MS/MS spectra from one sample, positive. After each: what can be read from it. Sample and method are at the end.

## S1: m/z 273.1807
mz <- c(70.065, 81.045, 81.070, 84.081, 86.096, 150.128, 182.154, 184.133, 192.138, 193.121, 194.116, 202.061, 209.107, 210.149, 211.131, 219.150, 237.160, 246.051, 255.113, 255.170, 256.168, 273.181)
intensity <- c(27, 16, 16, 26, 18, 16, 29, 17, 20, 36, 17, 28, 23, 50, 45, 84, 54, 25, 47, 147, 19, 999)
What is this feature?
Likely formula C13H24N2O4 ([M+H]+, ion C13H25N2O4+). Observed at 118 s.
Peak formulas, by exact mass: 273.181 = precursor; 255.170 = C13H23N2O3+; 237.160 = C13H21N2O2+; 219.150 = C13H19N2O+; 210.149 = C12H20NO2+; 193.121 = C12H17O2+; 192.138 = C12H18NO+; 184.133 = C10H18NO2+; 182.154 = C11H20NO+; 150.128 = C10H16N+; 86.096 = C5H12N+; 84.081 = C5H10N+; 81.070 = C6H9+; 81.045 = C4H5N2+; 70.065 = C4H8N+

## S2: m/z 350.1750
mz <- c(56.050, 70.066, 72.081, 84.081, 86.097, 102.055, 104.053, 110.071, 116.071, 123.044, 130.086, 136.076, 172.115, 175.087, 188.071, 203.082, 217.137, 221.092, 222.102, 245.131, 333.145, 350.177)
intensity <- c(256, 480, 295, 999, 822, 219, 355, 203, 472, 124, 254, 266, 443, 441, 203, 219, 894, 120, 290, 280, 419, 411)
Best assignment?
Likely formula C14H27N3O5S ([M+H]+, ion C14H28N3O5S+). Observed at 59 s.
Peak formulas, by exact mass: 350.177 = precursor; 245.131 = C11H21N2O2S+; 221.092 = C11H13N2O3+; 217.137 = C10H21N2OS+; 203.082 = C11H11N2O2+; 188.071 = C11H10NO2+; 175.087 = C10H11N2O+; 172.115 = C9H18NS+; 136.076 = C8H10NO+; 130.086 = C6H12NO2+; 123.044 = C7H7O2+; 116.071 = C5H10NO2+; 110.071 = C5H8N3+; 104.053 = C4H10NS+; 102.055 = C4H8NO2+; 86.097 = C5H12N+; 84.081 = C5H10N+; 72.081 = C4H10N+; 70.066 = C4H8N+; 56.050 = C3H6N+

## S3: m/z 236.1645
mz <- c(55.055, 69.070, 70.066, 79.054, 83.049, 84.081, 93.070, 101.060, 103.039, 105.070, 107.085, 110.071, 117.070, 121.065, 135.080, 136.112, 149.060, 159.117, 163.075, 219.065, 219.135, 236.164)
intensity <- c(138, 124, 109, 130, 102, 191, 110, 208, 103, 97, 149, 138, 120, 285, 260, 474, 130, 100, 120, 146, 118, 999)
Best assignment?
The ion is C14H22NO2+. Observed at 110 s.
Peak formulas, by exact mass: 236.164 = precursor; 163.075 = C10H11O2+; 159.117 = C12H15+; 149.060 = C9H9O2+; 135.080 = C9H11O+; 121.065 = C8H9O+; 117.070 = C9H9+; 107.085 = C8H11+; 105.070 = C8H9+; 101.060 = C5H9O2+; 93.070 = C7H9+; 83.049 = C5H7O+; 79.054 = C6H7+; 69.070 = C5H9+; 55.055 = C4H7+

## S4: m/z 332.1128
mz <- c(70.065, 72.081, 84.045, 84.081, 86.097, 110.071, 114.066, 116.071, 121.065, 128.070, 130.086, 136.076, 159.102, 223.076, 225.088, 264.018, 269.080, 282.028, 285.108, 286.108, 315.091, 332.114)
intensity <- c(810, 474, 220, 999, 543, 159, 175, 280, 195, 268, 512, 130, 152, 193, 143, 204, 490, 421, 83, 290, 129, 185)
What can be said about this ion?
Likely formula C17H17NO6 ([M+H]+, ion C17H18NO6+). Observed at 89 s.
Peak formulas, by exact mass: 332.114 = precursor; 286.108 = C16H16NO4+; 269.080 = C16H13O4+; 223.076 = C15H11O2+; 136.076 = C8H10NO+; 130.086 = C6H12NO2+; 128.070 = C6H10NO2+; 121.065 = C8H9O+; 116.071 = C5H10NO2+; 86.097 = C5H12N+; 84.081 = C5H10N+; 84.045 = C4H6NO+; 72.081 = C4H10N+; 70.065 = C4H8N+

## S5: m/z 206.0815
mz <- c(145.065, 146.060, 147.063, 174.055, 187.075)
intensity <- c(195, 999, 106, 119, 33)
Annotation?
Likely formula C11H11NO3 ([M+H]+, ion C11H12NO3+). Observed at 163 s.
Peak formulas, by exact mass: 174.055 = C10H8NO2+; 146.060 = C9H8NO+; 145.065 = C10H9O+
Chance of each structure for C11H11NO3 [M+H]+: Methyl oxindole-3-acetate, COC(=O)CC1C(=O)Nc2ccccc21, p=0.40; other, p=0.60

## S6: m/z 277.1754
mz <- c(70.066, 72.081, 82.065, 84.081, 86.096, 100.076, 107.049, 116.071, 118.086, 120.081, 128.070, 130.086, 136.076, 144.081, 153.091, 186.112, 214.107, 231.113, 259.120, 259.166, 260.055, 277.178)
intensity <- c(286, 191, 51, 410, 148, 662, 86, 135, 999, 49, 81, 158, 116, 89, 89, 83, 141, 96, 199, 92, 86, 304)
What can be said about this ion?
Likely formula C12H24N2O5 ([M+H]+, ion C12H25N2O5+). Class: Carboxylic acids and derivatives. Observed at 54 s.
Peak formulas, by exact mass: 277.178 = precursor; 259.166 = C12H23N2O4+; 214.107 = C10H16NO4+; 186.112 = C9H16NO3+; 153.091 = C9H13O2+; 144.081 = C10H10N+; 136.076 = C8H10NO+; 130.086 = C6H12NO2+; 128.070 = C6H10NO2+; 120.081 = C8H10N+; 118.086 = C5H12NO2+; 116.071 = C5H10NO2+; 107.049 = C7H7O+; 100.076 = C5H10NO+; 86.096 = C5H12N+; 84.081 = C5H10N+; 82.065 = C5H8N+; 72.081 = C4H10N+; 70.066 = C4H8N+

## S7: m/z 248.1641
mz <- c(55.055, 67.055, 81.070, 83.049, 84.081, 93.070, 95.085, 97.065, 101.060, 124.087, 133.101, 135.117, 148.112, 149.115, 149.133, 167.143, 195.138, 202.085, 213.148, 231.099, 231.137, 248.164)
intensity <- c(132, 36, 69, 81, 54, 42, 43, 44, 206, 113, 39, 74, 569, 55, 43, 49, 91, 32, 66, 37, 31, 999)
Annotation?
The ion is C15H22NO2+. Observed at 138 s.
Peak formulas, by exact mass: 248.164 = precursor; 231.137 = C15H19O2+; 195.138 = C12H19O2+; 167.143 = C11H19O+; 149.133 = C11H17+; 148.112 = C10H14N+; 135.117 = C10H15+; 101.060 = C5H9O2+; 97.065 = C6H9O+; 95.085 = C7H11+; 93.070 = C7H9+; 84.081 = C5H10N+; 83.049 = C5H7O+; 81.070 = C6H9+; 67.055 = C5H7+; 55.055 = C4H7+

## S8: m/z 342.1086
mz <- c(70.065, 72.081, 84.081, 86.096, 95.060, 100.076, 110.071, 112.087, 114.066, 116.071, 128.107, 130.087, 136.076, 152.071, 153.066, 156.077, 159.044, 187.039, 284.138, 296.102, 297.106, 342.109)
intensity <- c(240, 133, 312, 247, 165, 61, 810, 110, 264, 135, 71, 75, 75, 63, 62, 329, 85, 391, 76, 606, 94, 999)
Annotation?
Likely formula C17H15N3O5 ([M+H]+, ion C17H16N3O5+). Observed at 89 s.
Peak formulas, by exact mass: 342.109 = precursor; 296.102 = C16H14N3O3+; 187.039 = C11H7O3+; 159.044 = C10H7O2+; 156.077 = C6H10N3O2+; 153.066 = C7H9N2O2+; 152.071 = C8H10NO2+; 136.076 = C8H10NO+; 116.071 = C5H10NO2+; 114.066 = C4H8N3O+; 112.087 = C5H10N3+; 110.071 = C5H8N3+; 100.076 = C5H10NO+; 95.060 = C5H7N2+; 84.081 = C5H10N+; 70.065 = C4H8N+

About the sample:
Organism or sample type: Mus musculus
Acquired on: Q Exactive
Preparation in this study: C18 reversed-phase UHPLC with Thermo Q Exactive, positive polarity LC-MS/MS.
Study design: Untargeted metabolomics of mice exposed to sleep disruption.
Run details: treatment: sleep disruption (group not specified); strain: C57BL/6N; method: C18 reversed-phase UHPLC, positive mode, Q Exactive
Project: ONR MouseStudy
